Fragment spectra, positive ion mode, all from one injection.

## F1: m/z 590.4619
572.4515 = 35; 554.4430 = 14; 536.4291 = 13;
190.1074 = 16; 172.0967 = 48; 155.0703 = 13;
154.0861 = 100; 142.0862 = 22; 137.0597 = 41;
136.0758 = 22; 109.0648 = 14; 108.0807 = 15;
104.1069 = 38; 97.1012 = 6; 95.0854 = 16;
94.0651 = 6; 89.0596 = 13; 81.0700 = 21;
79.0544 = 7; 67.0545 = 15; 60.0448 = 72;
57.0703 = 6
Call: C32H64NO8+; most likely C32H63NO8 as [M+H]+. No structure assigned. (p = 0.76). tR 8.2 min.
Peak formulas, by exact mass: 57.0703: C4H9+; 60.0448: C2H6NO+; 67.0545: C5H7+; 79.0544: C6H7+; 81.0700: C6H9+; 94.0651: C6H8N+; 95.0854: C7H11+; 97.1012: C7H13+; 104.1069: C5H14NO+; 108.0807: C7H10N+; 109.0648: C7H9O+; 136.0758: C8H10NO+; 137.0597: C8H9O2+; 142.0862: C7H12NO2+; 154.0861: C8H12NO2+; 155.0703: C8H11O3+; 172.0967: C8H14NO3+; 190.1074: C8H16NO4+; 536.4291: C32H58NO5+ (loss of 3 H2O); 554.4430: C32H60NO6+ (loss of 2 H2O); 572.4515: C32H62NO7+ (loss of H2O)

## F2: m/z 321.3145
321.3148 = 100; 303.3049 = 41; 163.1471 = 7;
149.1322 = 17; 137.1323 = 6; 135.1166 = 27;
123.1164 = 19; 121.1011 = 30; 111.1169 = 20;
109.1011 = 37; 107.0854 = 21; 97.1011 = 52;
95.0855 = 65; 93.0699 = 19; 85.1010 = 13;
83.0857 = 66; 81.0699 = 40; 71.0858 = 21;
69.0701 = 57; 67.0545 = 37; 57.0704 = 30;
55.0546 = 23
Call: Composition C22H41O+; not identified further. Likely class: Fatty Acyls. (p = 1.00). tR 8.2 min.
Peak formulas, by exact mass: 55.0546: C4H7+; 57.0704: C4H9+; 67.0545: C5H7+; 69.0701: C5H9+; 71.0858: C5H11+; 81.0699: C6H9+; 83.0857: C6H11+; 85.1010: C6H13+; 93.0699: C7H9+; 95.0855: C7H11+; 97.1011: C7H13+; 107.0854: C8H11+; 109.1011: C8H13+; 111.1169: C8H15+; 121.1011: C9H13+; 123.1164: C9H15+ (loss of C13H26O); 135.1166: C10H15+ (loss of C12H26O); 137.1323: C10H17+ (loss of C12H24O); 149.1322: C11H17+ (loss of C11H24O); 163.1471: C12H19+ (loss of C10H22O); 303.3049: C22H39+ (loss of H2O); 321.3148: C22H41O+ precursor

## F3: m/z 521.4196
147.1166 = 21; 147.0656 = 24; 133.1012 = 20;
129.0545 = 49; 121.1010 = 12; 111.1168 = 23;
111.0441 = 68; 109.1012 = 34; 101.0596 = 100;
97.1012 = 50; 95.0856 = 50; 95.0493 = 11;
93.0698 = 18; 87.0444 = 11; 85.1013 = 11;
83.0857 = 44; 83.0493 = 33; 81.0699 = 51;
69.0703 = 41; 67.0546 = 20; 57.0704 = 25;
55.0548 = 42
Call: Formula only (level 4): C32H56O5, [M+H]+. tR 8.2 min.
Peak formulas, by exact mass: 55.0548: C4H7+; 57.0704: C4H9+; 67.0546: C5H7+; 69.0703: C5H9+; 81.0699: C6H9+; 83.0493: C5H7O+; 83.0857: C6H11+; 85.1013: C6H13+; 87.0444: C4H7O2+; 93.0698: C7H9+; 95.0493: C6H7O+; 95.0856: C7H11+; 97.1012: C7H13+; 101.0596: C5H9O2+; 109.1012: C8H13+; 111.0441: C6H7O2+; 111.1168: C8H15+; 121.1010: C9H13+; 129.0545: C6H9O3+; 133.1012: C10H13+; 147.0656: C6H11O4+; 147.1166: C11H15+

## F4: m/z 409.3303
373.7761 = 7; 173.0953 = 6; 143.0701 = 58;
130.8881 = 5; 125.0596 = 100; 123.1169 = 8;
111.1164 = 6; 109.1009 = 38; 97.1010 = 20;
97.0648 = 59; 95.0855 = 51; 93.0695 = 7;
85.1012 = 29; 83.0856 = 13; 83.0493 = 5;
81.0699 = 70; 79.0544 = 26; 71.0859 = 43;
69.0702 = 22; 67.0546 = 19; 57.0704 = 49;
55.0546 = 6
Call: Tentative composition C25H45O4+. (p = 0.90). tR 8.3 min.
Peak formulas, by exact mass: 55.0546: C4H7+; 57.0704: C4H9+; 67.0546: C5H7+; 69.0702: C5H9+; 71.0859: C5H11+; 79.0544: C6H7+; 81.0699: C6H9+; 83.0493: C5H7O+; 83.0856: C6H11+; 85.1012: C6H13+; 93.0695: C7H9+; 95.0855: C7H11+; 97.0648: C6H9O+; 97.1010: C7H13+; 109.1009: C8H13+; 111.1164: C8H15+; 123.1169: C9H15+; 125.0596: C7H9O2+; 143.0701: C7H11O3+; 173.0953: C12H13O+

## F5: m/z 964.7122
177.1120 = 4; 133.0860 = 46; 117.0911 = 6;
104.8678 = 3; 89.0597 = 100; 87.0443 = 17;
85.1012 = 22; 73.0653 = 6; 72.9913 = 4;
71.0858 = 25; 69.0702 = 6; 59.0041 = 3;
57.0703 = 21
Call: C48H102NO17+; most likely C48H98O17 as [M+NH4]+. No structure assigned. (p = 0.93). tR 8.3 min.
Peak formulas, by exact mass: 57.0703: C4H9+; 69.0702: C5H9+; 71.0858: C5H11+; 73.0653: C4H9O+; 85.1012: C6H13+; 87.0443: C4H7O2+; 89.0597: C4H9O2+; 117.0911: C6H13O2+; 133.0860: C6H13O3+; 177.1120: C8H17O4+
Ranked candidates for C48H98O17 [M+NH4]+: 0.30 CCCCCCCCCCCCCCCCOCCOCCOCCOCCOCCOCCOCCOCCOCCOCCOCCOCCOCCOCCOCCOCCO; 0.70 something else

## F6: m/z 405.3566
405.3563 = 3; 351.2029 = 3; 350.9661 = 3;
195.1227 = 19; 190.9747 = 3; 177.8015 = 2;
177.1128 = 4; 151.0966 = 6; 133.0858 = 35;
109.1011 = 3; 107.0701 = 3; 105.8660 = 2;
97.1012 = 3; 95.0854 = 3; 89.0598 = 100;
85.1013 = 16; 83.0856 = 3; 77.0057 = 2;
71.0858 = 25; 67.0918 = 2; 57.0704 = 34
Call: C23H49O5+; most likely C23H48O5 as [M+H]+. No structure assigned. Likely class: Organooxygen compounds. (p = 0.98). tR 8.3 min.
Peak formulas, by exact mass: 57.0704: C4H9+; 71.0858: C5H11+; 85.1013: C6H13+; 151.0966: C6H15O4+; 195.1227: C8H19O5+; 405.3563: C23H49O5+ precursor
Ranked candidates for C23H48O5 [M+H]+: 0.30 2-[2-[2-(2-pentadecoxyethoxy)ethoxy]ethoxy]ethanol, CCCCCCCCCCCCCCCOCCOCCOCCOCCO; 0.04 CC(C)CCCC(C)CCCC(C)CCOCCOCCOCCOCCO; 0.66 something else

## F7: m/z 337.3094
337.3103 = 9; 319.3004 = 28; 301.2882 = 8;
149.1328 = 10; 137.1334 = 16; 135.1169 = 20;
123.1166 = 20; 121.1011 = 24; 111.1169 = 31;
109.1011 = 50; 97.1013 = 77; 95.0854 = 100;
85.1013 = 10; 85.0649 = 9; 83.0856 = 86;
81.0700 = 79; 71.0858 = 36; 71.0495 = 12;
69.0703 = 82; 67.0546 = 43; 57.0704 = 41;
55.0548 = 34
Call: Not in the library, but it fragments like FA 22:1 offset by -2.0157 = -H2. So [M+H]+ of C22H40O2. Reads as two fewer hydrogens (one more ring or double bond). tR 8.3 min.
Peak formulas, by exact mass: 55.0548: C4H7+; 57.0704: C4H9+; 67.0546: C5H7+; 69.0703: C5H9+; 71.0495: C4H7O+; 71.0858: C5H11+; 81.0700: C6H9+; 83.0856: C6H11+; 85.0649: C5H9O+; 85.1013: C6H13+; 95.0854: C7H11+; 97.1013: C7H13+; 109.1011: C8H13+; 111.1169: C8H15+; 121.1011: C9H13+; 123.1166: C9H15+; 135.1169: C10H15+; 137.1334: C10H17+; 149.1328: C11H17+ (loss of C11H24O2); 301.2882: C22H37+ (loss of 2 H2O); 319.3004: C22H39O+ (loss of H2O); 337.3103: C22H41O2+ precursor

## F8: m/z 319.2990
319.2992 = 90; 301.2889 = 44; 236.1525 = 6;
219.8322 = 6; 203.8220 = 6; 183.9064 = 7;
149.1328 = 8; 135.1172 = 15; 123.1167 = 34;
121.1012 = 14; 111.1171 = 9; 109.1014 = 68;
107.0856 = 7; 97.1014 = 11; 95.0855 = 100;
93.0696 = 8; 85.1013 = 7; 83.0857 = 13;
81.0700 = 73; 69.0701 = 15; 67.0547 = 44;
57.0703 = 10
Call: Composition C22H39O+; not identified further. Likely class: Fatty Acyls. (p = 1.00) Possibly an in-source product of F7. tR 8.3 min.
Peak formulas, by exact mass: 57.0703: C4H9+; 67.0547: C5H7+; 69.0701: C5H9+; 81.0700: C6H9+; 83.0857: C6H11+; 85.1013: C6H13+; 93.0696: C7H9+; 95.0855: C7H11+; 97.1014: C7H13+; 107.0856: C8H11+; 109.1014: C8H13+; 111.1171: C8H15+; 121.1012: C9H13+ (loss of C13H26O); 123.1167: C9H15+ (loss of C13H24O); 135.1172: C10H15+ (loss of C12H24O); 149.1328: C11H17+ (loss of C11H22O); 301.2889: C22H37+ (loss of H2O); 319.2992: C22H39O+ precursor

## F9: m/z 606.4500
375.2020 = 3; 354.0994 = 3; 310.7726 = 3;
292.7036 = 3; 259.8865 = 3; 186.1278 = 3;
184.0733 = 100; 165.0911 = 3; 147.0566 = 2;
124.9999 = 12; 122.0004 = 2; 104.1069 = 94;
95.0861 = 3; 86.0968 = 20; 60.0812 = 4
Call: Level 3: LPC 24:1 | C32H64NO7P | [M+H]+. tR 8.3 min.
Peak formulas, by exact mass: 86.0968: C5H12N+; 104.1069: C5H14NO+; 124.9999: C2H6O4P+; 184.0733: C5H15NO4P+

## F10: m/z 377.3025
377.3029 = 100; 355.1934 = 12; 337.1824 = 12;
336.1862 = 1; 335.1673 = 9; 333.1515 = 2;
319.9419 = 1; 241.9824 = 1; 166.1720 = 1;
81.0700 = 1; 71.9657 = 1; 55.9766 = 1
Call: No confident match or formula. tR 8.3 min.

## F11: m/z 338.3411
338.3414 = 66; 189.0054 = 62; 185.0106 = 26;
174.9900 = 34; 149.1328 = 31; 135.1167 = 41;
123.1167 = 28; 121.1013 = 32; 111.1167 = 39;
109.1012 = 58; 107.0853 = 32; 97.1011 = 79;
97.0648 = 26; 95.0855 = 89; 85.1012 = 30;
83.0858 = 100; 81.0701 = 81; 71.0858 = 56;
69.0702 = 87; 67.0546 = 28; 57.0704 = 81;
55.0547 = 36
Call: Tentative: FA 22:1 amide (C22H43NO, [M+H]+). (fatty acid amide). tR 8.4 min.
Peak formulas, by exact mass: 55.0547: C4H7+; 57.0704: C4H9+; 67.0546: C5H7+; 69.0702: C5H9+; 71.0858: C5H11+; 81.0701: C6H9+; 83.0858: C6H11+; 85.1012: C6H13+; 95.0855: C7H11+; 97.0648: C6H9O+; 97.1011: C7H13+; 107.0853: C8H11+; 109.1012: C8H13+; 111.1167: C8H15+; 121.1013: C9H13+; 123.1167: C9H15+; 135.1167: C10H15+; 149.1328: C11H17+ (loss of C11H27NO); 338.3414: C22H44NO+ precursor

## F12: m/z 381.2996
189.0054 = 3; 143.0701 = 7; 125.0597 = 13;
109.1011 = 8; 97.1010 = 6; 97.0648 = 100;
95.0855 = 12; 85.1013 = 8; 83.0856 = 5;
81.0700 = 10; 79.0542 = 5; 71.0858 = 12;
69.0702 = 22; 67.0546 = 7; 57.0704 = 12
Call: Composition C23H41O4+; not identified further. (p = 0.99). tR 8.4 min.
Peak formulas, by exact mass: 57.0704: C4H9+; 67.0546: C5H7+; 69.0702: C5H9+; 71.0858: C5H11+; 79.0542: C6H7+; 81.0700: C6H9+; 83.0856: C6H11+; 85.1013: C6H13+; 95.0855: C7H11+; 97.0648: C6H9O+; 97.1010: C7H13+; 109.1011: C8H13+; 125.0597: C7H9O2+; 143.0701: C7H11O3+

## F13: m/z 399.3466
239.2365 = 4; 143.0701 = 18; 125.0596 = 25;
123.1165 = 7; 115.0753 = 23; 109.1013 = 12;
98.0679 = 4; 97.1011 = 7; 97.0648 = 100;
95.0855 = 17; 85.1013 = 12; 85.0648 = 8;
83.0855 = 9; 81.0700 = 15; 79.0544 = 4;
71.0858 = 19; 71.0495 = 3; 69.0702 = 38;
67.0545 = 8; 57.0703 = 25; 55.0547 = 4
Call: C24H47O4+; most likely C24H46O4 as [M+H]+. No structure assigned. (p = 0.85). tR 8.4 min.
Peak formulas, by exact mass: 57.0703: C4H9+; 67.0545: C5H7+; 69.0702: C5H9+; 71.0858: C5H11+; 81.0700: C6H9+; 83.0855: C6H11+; 85.0648: C5H9O+; 85.1013: C6H13+; 95.0855: C7H11+; 97.0648: C6H9O+; 97.1011: C7H13+; 109.1013: C8H13+; 115.0753: C6H11O2+; 123.1165: C9H15+; 125.0596: C7H9O2+; 143.0701: C7H11O3+; 239.2365: C16H31O+ (loss of C8H16O3)

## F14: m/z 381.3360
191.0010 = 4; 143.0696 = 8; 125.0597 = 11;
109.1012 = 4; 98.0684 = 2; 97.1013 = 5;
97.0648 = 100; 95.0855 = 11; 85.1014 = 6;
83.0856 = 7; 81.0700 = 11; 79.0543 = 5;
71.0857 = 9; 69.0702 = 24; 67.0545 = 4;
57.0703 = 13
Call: Composition C24H45O3+; not identified further. Likely class: Fatty Acyls. (p = 0.99). tR 8.4 min.
Peak formulas, by exact mass: 57.0703: C4H9+; 67.0545: C5H7+; 69.0702: C5H9+; 71.0857: C5H11+; 79.0543: C6H7+; 81.0700: C6H9+; 83.0856: C6H11+; 85.1014: C6H13+; 95.0855: C7H11+; 97.0648: C6H9O+; 97.1013: C7H13+; 109.1012: C8H13+; 125.0597: C7H9O2+; 143.0696: C7H11O3+

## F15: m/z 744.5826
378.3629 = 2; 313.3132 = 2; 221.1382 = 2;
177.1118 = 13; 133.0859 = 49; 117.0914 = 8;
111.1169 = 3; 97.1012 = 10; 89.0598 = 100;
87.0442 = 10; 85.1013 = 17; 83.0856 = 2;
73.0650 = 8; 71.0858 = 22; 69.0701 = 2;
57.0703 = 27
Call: C38H82NO12+; most likely C38H78O12 as [M+NH4]+. No structure assigned. Likely class: Organooxygen compounds. (p = 0.98). tR 8.5 min.
Peak formulas, by exact mass: 57.0703: C4H9+; 71.0858: C5H11+; 73.0650: C4H9O+; 85.1013: C6H13+; 87.0442: C4H7O2+; 89.0598: C4H9O2+; 97.1012: C7H13+; 117.0914: C6H13O2+; 133.0859: C6H13O3+; 177.1118: C8H17O4+
Ranked candidates for C38H78O12 [M+NH4]+: 0.44 CCCCCCCCCCCCCCCCOCCOCCOCCOCCOCCOCCOCCOCCOCCOCCOCCO; 0.56 something else

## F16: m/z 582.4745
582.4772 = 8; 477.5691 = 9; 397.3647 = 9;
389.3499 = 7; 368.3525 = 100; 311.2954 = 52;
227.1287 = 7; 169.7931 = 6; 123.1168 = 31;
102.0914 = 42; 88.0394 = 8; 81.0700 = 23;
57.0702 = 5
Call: Composition C34H64NO6+; not identified further. (p = 0.93). tR 8.5 min.
Peak formulas, by exact mass: 57.0702: C4H9+; 81.0700: C6H9+; 88.0394: C3H6NO2+; 102.0914: C5H12NO+; 123.1168: C9H15+; 311.2954: C20H39O2+; 368.3525: C23H46NO2+; 582.4772: C34H64NO6+ precursor

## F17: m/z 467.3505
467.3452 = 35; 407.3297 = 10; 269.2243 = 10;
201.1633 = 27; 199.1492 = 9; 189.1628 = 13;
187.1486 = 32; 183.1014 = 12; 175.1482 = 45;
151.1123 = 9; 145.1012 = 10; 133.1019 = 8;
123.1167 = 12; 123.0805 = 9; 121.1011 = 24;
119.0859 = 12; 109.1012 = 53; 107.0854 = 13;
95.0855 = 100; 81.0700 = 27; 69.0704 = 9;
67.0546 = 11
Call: Composition C31H47O3+; not identified further. Likely class: Prenol lipids. (p = 0.99). tR 8.6 min.
Peak formulas, by exact mass: 67.0546: C5H7+; 69.0704: C5H9+; 81.0700: C6H9+; 95.0855: C7H11+; 107.0854: C8H11+; 109.1012: C8H13+; 119.0859: C9H11+; 121.1011: C9H13+; 123.0805: C8H11O+; 123.1167: C9H15+; 133.1019: C10H13+; 145.1012: C11H13+; 151.1123: C10H15O+; 175.1482: C13H19+; 183.1014: C10H15O3+; 187.1486: C14H19+; 189.1628: C14H21+; 201.1633: C15H21+; 407.3297: C29H43O+ (loss of C2H4O2)

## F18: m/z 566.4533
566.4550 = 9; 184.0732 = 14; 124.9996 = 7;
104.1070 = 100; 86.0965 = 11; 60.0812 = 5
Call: Composition C30H65NO6P+; not identified further. Likely class: Glycerophospholipids. (p = 1.00). tR 8.6 min.
Peak formulas, by exact mass: 60.0812: C3H10N+; 86.0965: C5H12N+; 104.1070: C5H14NO+; 124.9996: C2H6O4P+; 184.0732: C5H15NO4P+; 566.4550: C30H65NO6P+ precursor

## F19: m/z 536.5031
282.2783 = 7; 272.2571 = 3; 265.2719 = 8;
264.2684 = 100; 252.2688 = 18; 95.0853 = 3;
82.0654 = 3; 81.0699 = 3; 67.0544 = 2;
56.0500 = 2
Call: Lipid: Cer 18:1;O2/16:1 (C34H65NO3, [M+H]+). tR 8.6 min.
Peak formulas, by exact mass: 252.2688: C17H34N+; 264.2684: C18H34N+; 282.2783: C18H36NO+

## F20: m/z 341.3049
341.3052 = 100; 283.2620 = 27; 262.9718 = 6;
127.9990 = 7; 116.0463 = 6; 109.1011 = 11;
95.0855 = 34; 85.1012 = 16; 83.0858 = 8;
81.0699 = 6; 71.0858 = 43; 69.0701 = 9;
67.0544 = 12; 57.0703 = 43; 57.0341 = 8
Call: Composition C21H41O3+; not identified further. Likely class: Glycerolipids. (p = 1.00). tR 8.6 min.
Peak formulas, by exact mass: 57.0341: C3H5O+; 57.0703: C4H9+; 67.0544: C5H7+; 69.0701: C5H9+; 71.0858: C5H11+; 81.0699: C6H9+; 83.0858: C6H11+; 85.1012: C6H13+; 95.0855: C7H11+; 109.1011: C8H13+; 283.2620: C18H35O2+ (loss of C3H6O); 341.3052: C21H41O3+ precursor

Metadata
Species: Homo sapiens
Instrument: Q Exactive
Treatment: sleep restriction/sleep loss
Material: stool
Extract: ethanol-water (9:1)
Method: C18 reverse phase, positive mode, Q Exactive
Time: visit 1
Project: ONR Primary - Stool
MassIVE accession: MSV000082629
